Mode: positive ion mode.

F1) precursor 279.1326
116.0676:22 118.0647:4[C8H8N+ (loss of C6H11NO4)] 119.0477:20[C8H7O+ (loss of C6H12N2O3)] 120.0510:6 136.0365:6 136.0738:100[C8H10NO+ (loss of C6H9NO3)] 137.0758:15 147.0469:8 149.0244:8[C8H5O3+ (loss of C6H14N2O)] 219.0540:6
Annotation: C14H19N2O4+; most likely C14H18N2O4 as [M+H]+. No structure assigned. Likely class: Carboxylic acids and derivatives. Confidence 0.96. Retention time: 0.7 min.
Structure candidates for C14H18N2O4 [M+H]+, most likely first: 0.16 tyrosyl-proline, NC(Cc1ccc(O)cc1)C(=O)N1CCCC1C(=O)O; 0.84 other

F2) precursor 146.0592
114.9442:3 117.0375:9 117.0581:63 118.0639:100[C8H8N+ (loss of CO)] 119.0688:11 142.0198:4
Annotation: Composition C9H8NO+; not identified further. Confidence 1.00. Retention time: 3.2 min.

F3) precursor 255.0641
137.0236:25[C7H5O3+ (loss of C8H6O)] 145.0280:9[C9H5O2+ (loss of C6H6O2)] 171.0788:7[C12H11O+ (loss of C3O3)] 181.0654:12[C13H9O+ (loss of C2H2O3)] 199.0738:39[C13H11O2+ (loss of C2O2)] 200.0757:9 227.0547:11 227.0749:11 237.0596:16 255.0638:100[C15H11O4+ (precursor)]
Annotation: Composition C15H11O4+; not identified further. Confidence 0.99. Retention time: 3.8 min.
Structure candidates for C15H10O4 [M+H]+, most likely first: 0.11 Hispidol, O=C1C(=Cc2ccc(O)cc2)Oc2cc(O)ccc21; 0.04 Daidzein, O=c1c(-c2ccc(O)cc2)coc2cc(O)ccc12; 0.85 other

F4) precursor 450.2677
126.0206:35[C2H8NO3S+] 147.1165:29[C11H15+] 161.1316:38[C12H17+] 175.1484:37[C13H19+] 201.1622:100[C15H21+] 215.1784:34[C16H23+] 283.2416:69 307.2399:39[C23H31+ (loss of C2H9NO4S)] 325.2491:44[C23H33O+ (loss of C2H7NO3S)] 450.2647:33[C25H40NO4S+ (precursor)]
Annotation: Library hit: CC(CC(=O)NCCS(=O)(=O)O)C1CCC2C3C(O)CC4CC(O)CCC4(C)C3CCC12C; C25H43NO6S; [M+H-2H2O]+. Retention time: 4.3 min.

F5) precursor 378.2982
121.1014:44[C9H13+] 147.1164:31[C11H15+] 149.1325:36[C11H17+] 161.1324:36[C12H17+] 175.1482:58[C13H19+] 201.1623:66[C15H21+ (loss of C8H19NO3)] 215.1807:28[C16H23+ (loss of C7H17NO3)] 283.2402:100[C21H31+ (loss of C2H9NO3)] 325.2513:44[C23H33O+ (loss of 2 H2O + NH3)] 342.2785:36[C23H36NO+ (loss of 2 H2O)]
Annotation: Composition C23H40NO3+; not identified further. Likely class: Steroids and steroid derivatives. Confidence 1.00. Retention time: 4.7 min.

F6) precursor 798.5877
337.2502:19[C24H33O+] 338.2597:5 355.2623:77[C24H35O2+] 356.2660:19 373.2715:100[C24H37O3+] 374.2773:25 391.2828:75[C24H39O4+] 392.2872:20 408.3078:5[C24H42NO4+] 413.2636:20[C26H37O4+]
Annotation: Composition C48H80NO8+; not identified further. This ion alone may not settle the call. Confidence 0.94. Retention time: 5.3 min.

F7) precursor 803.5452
355.2572:10[C22H36NaO2+] 356.2662:6 357.2788:15 358.2832:6 373.2748:9[C24H37O3+] 374.2725:4 413.2652:100 414.2634:20 415.2768:9[C24H40NaO4+] 447.2442:4
Annotation: Composition C48H76NaO8+; not identified further. Likely class: Steroids and steroid derivatives. Confidence 1.00. Retention time: 5.7 min.

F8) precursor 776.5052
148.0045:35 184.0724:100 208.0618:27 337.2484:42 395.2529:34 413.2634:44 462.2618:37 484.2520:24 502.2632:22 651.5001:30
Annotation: No annotation. Retention time: 7.9 min.

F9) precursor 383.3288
95.0842:15[C7H11+] 135.1157:19[C10H15+] 149.0957:18[C10H13O+] 149.1320:14[C11H17+] 157.1021:14[C12H13+] 161.0957:25[C11H13O+] 163.1127:21[C11H15O+] 175.1109:35[C12H15O+] 247.2402:43[C18H31+ (loss of C9H12O)] 383.3280:100[C27H43O+ (precursor)]
Annotation: [M+H]+ of C27H42O; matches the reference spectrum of CC(C)CCCC(C)C1CCC2C3=CC=C4CC(=O)CCC4(C)C3CCC21C. Retention time: 9.1 min.

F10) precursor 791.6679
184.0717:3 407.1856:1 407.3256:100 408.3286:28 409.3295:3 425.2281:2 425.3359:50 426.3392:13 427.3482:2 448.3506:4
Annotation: Composition C54H88NaO2+; not identified further. Likely class: Steroids and steroid derivatives. Confidence 0.97. Retention time: 9.3 min.

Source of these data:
Source given for the study: animalia
Mass spectrometer: maXis
Preparation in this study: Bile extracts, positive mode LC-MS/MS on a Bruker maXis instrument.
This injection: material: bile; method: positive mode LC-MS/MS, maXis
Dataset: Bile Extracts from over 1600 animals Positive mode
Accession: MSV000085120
